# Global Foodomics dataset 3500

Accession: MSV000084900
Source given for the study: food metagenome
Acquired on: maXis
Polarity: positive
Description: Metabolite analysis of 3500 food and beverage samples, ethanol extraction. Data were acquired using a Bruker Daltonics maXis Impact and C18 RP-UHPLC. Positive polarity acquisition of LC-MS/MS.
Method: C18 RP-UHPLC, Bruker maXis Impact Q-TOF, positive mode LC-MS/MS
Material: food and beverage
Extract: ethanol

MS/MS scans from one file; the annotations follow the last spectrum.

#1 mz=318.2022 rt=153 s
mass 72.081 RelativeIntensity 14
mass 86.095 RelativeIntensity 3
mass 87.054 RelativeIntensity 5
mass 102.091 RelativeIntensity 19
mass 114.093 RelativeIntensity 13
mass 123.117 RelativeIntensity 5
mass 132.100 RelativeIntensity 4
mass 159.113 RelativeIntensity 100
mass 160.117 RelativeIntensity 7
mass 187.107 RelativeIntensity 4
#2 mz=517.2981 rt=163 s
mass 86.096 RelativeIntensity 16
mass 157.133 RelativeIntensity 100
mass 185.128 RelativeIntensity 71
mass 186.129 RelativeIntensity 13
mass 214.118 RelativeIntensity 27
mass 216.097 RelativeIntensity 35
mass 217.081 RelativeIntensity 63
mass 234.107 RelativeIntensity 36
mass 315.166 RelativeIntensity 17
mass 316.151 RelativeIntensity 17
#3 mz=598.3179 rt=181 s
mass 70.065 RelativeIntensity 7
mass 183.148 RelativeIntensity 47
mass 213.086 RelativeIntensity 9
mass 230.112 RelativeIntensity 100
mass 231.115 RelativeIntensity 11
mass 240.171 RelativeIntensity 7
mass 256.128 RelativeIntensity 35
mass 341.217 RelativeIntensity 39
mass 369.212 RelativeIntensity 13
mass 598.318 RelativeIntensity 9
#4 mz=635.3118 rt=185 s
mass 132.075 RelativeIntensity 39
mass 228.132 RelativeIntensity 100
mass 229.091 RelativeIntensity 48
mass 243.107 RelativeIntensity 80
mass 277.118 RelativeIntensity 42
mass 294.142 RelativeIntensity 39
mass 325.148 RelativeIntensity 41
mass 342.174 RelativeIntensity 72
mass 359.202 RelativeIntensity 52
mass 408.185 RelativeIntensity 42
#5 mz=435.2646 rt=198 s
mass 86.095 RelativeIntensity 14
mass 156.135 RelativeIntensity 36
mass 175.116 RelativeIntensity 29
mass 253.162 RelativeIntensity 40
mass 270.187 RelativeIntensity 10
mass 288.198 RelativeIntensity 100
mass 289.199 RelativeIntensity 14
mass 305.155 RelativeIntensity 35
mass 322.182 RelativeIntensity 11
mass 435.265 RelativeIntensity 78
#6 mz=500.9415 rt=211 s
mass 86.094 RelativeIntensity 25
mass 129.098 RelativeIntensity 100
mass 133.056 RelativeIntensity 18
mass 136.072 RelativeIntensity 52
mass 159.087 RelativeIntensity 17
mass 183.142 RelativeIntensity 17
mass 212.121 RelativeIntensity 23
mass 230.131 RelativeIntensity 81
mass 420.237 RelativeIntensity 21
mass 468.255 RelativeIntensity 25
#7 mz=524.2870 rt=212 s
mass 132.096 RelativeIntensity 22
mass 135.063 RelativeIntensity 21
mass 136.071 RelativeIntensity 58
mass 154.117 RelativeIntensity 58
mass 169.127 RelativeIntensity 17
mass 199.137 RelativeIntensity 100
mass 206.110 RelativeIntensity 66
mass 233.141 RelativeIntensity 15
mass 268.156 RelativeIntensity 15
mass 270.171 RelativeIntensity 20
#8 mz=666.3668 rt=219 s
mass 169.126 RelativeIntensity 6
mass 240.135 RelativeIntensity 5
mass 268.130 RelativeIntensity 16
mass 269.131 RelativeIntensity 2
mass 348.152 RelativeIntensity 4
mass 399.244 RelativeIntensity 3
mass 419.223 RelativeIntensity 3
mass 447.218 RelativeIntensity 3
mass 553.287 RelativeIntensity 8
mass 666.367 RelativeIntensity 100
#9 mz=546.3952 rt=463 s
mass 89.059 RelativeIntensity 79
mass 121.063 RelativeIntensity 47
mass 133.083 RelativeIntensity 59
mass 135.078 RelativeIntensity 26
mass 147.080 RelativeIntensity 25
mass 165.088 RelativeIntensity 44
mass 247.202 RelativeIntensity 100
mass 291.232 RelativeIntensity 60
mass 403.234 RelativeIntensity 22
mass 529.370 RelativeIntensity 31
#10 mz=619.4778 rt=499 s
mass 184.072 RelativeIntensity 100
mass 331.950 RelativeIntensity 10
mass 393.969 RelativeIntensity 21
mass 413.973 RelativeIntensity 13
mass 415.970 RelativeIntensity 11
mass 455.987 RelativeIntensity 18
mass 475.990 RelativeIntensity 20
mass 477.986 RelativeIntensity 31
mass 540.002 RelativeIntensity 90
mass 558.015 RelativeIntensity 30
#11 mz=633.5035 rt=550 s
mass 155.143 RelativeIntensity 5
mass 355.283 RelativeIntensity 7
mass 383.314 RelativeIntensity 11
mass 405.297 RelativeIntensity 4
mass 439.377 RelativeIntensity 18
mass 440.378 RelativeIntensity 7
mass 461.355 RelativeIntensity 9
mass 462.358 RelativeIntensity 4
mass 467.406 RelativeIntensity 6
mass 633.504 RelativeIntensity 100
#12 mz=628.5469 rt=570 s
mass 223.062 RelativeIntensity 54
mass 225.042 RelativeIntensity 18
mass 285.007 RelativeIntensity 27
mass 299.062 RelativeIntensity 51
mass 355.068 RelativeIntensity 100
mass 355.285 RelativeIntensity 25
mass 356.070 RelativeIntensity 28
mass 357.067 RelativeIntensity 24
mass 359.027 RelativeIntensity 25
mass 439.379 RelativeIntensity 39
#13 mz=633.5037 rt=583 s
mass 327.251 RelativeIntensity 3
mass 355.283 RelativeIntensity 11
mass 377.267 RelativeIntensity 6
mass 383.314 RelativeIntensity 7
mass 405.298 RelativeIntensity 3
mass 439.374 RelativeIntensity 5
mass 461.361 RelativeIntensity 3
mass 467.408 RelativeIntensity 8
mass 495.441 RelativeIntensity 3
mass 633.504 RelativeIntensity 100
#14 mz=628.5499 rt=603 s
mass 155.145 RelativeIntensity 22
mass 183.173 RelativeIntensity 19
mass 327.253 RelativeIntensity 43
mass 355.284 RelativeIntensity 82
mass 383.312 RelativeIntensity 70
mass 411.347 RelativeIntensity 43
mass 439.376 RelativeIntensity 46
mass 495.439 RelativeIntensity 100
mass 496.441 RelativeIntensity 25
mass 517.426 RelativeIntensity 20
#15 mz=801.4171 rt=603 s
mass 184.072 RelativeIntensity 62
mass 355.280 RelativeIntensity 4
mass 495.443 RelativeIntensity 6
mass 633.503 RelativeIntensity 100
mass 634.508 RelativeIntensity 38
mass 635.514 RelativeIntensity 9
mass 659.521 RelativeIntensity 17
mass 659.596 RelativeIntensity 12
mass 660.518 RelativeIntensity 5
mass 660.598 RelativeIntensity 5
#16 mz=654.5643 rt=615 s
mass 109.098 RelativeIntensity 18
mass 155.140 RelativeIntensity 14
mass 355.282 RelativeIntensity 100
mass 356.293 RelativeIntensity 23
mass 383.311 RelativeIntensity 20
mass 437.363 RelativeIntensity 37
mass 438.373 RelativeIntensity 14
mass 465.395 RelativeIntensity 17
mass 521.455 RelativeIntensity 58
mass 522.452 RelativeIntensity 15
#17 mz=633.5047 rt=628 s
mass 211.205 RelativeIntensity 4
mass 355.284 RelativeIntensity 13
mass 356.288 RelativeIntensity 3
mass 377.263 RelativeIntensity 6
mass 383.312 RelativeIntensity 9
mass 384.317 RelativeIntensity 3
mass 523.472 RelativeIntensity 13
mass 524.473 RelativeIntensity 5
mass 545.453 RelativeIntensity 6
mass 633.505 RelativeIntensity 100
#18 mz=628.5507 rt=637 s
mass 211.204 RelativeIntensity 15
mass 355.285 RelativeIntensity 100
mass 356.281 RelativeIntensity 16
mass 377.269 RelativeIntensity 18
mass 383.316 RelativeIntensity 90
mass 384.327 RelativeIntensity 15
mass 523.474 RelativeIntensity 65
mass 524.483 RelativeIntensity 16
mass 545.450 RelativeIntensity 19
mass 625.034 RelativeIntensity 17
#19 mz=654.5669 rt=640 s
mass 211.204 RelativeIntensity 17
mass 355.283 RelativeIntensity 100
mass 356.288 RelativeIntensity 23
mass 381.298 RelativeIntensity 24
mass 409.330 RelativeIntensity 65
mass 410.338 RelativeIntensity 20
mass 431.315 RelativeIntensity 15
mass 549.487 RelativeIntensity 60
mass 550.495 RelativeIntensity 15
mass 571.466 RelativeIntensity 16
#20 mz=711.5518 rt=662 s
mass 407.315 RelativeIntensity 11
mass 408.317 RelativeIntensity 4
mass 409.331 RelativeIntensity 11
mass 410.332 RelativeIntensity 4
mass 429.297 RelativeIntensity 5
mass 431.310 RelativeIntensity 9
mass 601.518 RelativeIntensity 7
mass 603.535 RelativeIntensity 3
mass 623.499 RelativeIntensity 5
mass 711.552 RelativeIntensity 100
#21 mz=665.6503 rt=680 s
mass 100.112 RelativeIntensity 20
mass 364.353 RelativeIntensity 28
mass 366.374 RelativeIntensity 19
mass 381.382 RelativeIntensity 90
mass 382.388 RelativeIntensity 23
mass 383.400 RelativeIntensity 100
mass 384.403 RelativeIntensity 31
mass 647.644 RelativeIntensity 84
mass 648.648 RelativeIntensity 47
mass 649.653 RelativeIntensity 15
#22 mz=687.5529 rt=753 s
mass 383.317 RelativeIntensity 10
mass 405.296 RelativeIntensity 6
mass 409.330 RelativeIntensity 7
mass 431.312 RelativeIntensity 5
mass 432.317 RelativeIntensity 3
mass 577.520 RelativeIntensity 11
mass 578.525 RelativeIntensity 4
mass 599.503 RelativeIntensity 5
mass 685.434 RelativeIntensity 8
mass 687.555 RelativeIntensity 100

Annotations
1 (318.2022): C14H28N3O5+; most likely C14H27N3O5 as [M+H]+. No structure assigned. Class: Carboxylic acids and derivatives. Confidence 0.97.
Assigned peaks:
- 72.081 C4H10N+
- 87.054 C3H7N2O+
- 102.091 C5H12NO+
- 123.117 C9H15+ (C5H13N3O5 lost)
- 159.113 C7H15N2O2+ (C7H13NO3 lost)
- 187.107 C8H15N2O3+ (C6H13NO2 lost)
Ranked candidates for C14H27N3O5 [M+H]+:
- Ser-Val-Leu, CC(C)CC(NC(=O)C(NC(=O)C(N)CO)C(C)C)C(=O)O (15%)
- Ser-Val-Ile, CCC(C)C(NC(=O)C(NC(=O)C(N)CO)C(C)C)C(=O)O (12%)
- not listed (73%)
2 (517.2981): C22H41N6O8+; most likely C22H40N6O8 as [M+H]+. No structure assigned. Confidence 0.98.
Assigned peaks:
- 86.096 C5H12N+
- 157.133 C8H17N2O+
- 185.128 C9H17N2O2+
- 214.118 C9H16N3O3+
- 216.097 C8H14N3O4+
- 234.107 C8H16N3O5+
- 315.166 C13H23N4O5+
3 (598.3179): C26H44N7O9+; most likely C26H43N7O9 as [M+H]+. No structure assigned. Confidence 0.97.
Assigned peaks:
- 70.065 C4H8N+
- 183.148 C10H19N2O+
- 213.086 C9H13N2O4+
- 230.112 C9H16N3O4+
- 240.171 C12H22N3O2+
- 256.128 C11H18N3O4+
- 598.318 C26H44N7O9+ (precursor)
Ranked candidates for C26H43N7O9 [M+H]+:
- CCC(C)C(NC(=O)C1CCCN1C(=O)CNC(=O)C(N)C(C)O)C(=O)N1CCCC1C(=O)NC(CC(N)=O)C(=O)O (in silico) (15%)
- not listed (85%)
4 (635.3118): C28H43N8O9+; most likely C28H42N8O9 as [M+H]+. No structure assigned. Class: Carboxylic acids and derivatives.
Assigned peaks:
- 228.132 C8H16N6O2+•
- 229.091 C7H17O8+
- 325.148 C13H25O9+
- 342.174 C13H28NO9+
Ranked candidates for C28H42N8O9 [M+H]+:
- CCC(C)C(N)C(=O)NC(CC(N)=O)C(=O)NC(CC(N)=O)C(=O)NC(CCC(N)=O)C(=O)NC(Cc1ccccc1)C(=O)O (in silico) (17%)
- not listed (83%)
5 (435.2646): Unassigned.
6 (500.9415): Unassigned.
7 (524.2870): Unassigned.
8 (666.3668): Best formula C37H44FN9O2 as [M+H]+; not identified further.
Assigned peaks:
- 240.135 C9H15FN7+
- 348.152 C23H21FO2+•
- 399.244 C24H32FN2O2+
- 553.287 C30H35N9O2+•
- 666.367 C37H45FN9O2+ (precursor)
9 (546.3952): Unassigned.
10 (619.4778): [M+H]+ of SM 28:1;O2, C33H67N2O6P (rule-based lipid annotation). Only the total of carbons and double bonds is known.
Assigned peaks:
- 184.072 C5H15NO4P+
11 (633.5035): Tentative composition C37H70NaO6+.
Assigned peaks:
- 155.143 C10H19O+
- 355.283 C21H39O4+
- 405.297 C23H42NaO4+
- 439.377 C27H51O4+ (C10H19NaO2 lost)
- 467.406 C27H56NaO4+ (C10H14O2 lost)
- 633.504 C37H70NaO6+ (precursor)
12 (628.5469): Formula only (level 4): ion C37H74NO6+; adduct uncertain.
13 (633.5037): Tentative composition C37H70NaO6+.
Assigned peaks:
- 355.283 C21H39O4+
- 405.298 C23H42NaO4+
- 439.374 C25H52NaO4+ (C12H18O2 lost)
- 461.361 C27H50NaO4+ (C10H20O2 lost)
- 467.408 C29H55O4+ (C8H15NaO2 lost)
- 495.441 C31H59O4+ (C6H11NaO2 lost)
- 633.504 C37H70NaO6+ (precursor)
14 (628.5499): Level 3: TG 34:0 | C37H70O6 | [M+NH4]+.
Assigned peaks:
- 183.173 C12H23O+
- 327.253 C19H35O4+
- 355.284 C21H39O4+
- 411.347 C25H47O4+
- 439.376 C27H51O4+ (C10H23NO2 lost)
- 495.439 C31H59O4+ (C6H15NO2 lost)
15 (801.4171): Not annotated.
16 (654.5643): The ion is C39H76NO6+. Class: Glycerolipids. Confidence 0.99.
Assigned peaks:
- 355.282 C21H39O4+
- 356.293 C24H38NO+
- 437.363 C27H49O4+
- 521.455 C33H61O4+ (C6H15NO2 lost)
- 522.452 C32H60NO4+ (C7H16O2 lost)
17 (633.5047): C37H70NaO6+; most likely C37H70O6 as [M+Na]+. No structure assigned. Class: Glycerolipids. Confidence 0.99.
Assigned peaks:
- 211.205 C14H27O+
- 355.284 C21H39O4+
- 523.472 C33H63O4+ (C4H7NaO2 lost)
- 633.505 C37H70NaO6+ (precursor)
18 (628.5507): The ion is C37H74NO6+. Class: Glycerolipids. Confidence 1.00.
Assigned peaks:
- 355.285 C21H39O4+
- 383.316 C23H43O4+
- 523.474 C36H61NO+•
- 524.483 C36H62NO+ (CH12O5 lost)
19 (654.5669): C39H76NO6+; most likely C39H72O6 as [M+NH4]+. No structure assigned.
Assigned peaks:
- 355.283 C21H39O4+
- 381.298 C23H41O4+
- 409.330 C25H45O4+
- 549.487 C35H65O4+ (C4H11NO2 lost)
- 550.495 C38H64NO+ (CH12O5 lost)
20 (711.5518): Tentative composition C43H76NaO6+.
Assigned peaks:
- 407.315 C25H43O4+
- 409.331 C25H45O4+
- 431.310 C25H44NaO4+
- 601.518 C39H69O4+ (C4H7NaO2 lost)
- 603.535 C39H71O4+ (C4H5NaO2 lost)
- 711.552 C43H76NaO6+ (precursor)
21 (665.6503): C42H85N2O3+; most likely C42H84N2O3 as [M+H]+. No structure assigned. Class: Fatty Acyls.
Assigned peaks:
- 100.112 C6H14N+
- 381.382 C24H49N2O+
- 383.400 C24H51N2O+
- 647.644 C42H83N2O2+ (H2O lost)
Ranked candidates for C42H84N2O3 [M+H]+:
- CCCCCCCCCCCCCCCCCC(=O)NCCCCCCNC(=O)CCCCCCCCCCC(O)CCCCCC (in silico) (19%)
- not listed (81%)
22 (687.5529): C41H76NaO6+; most likely C41H76O6 as [M+Na]+. No structure assigned. Class: Glycerolipids. Confidence 1.00.
Assigned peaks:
- 405.296 C23H42NaO4+
- 409.330 C25H45O4+
- 431.312 C25H44NaO4+
- 577.520 C37H69O4+ (C4H7NaO2 lost)
- 599.503 C39H67O4+ (C2H9NaO2 lost)
- 687.555 C41H76NaO6+ (precursor)
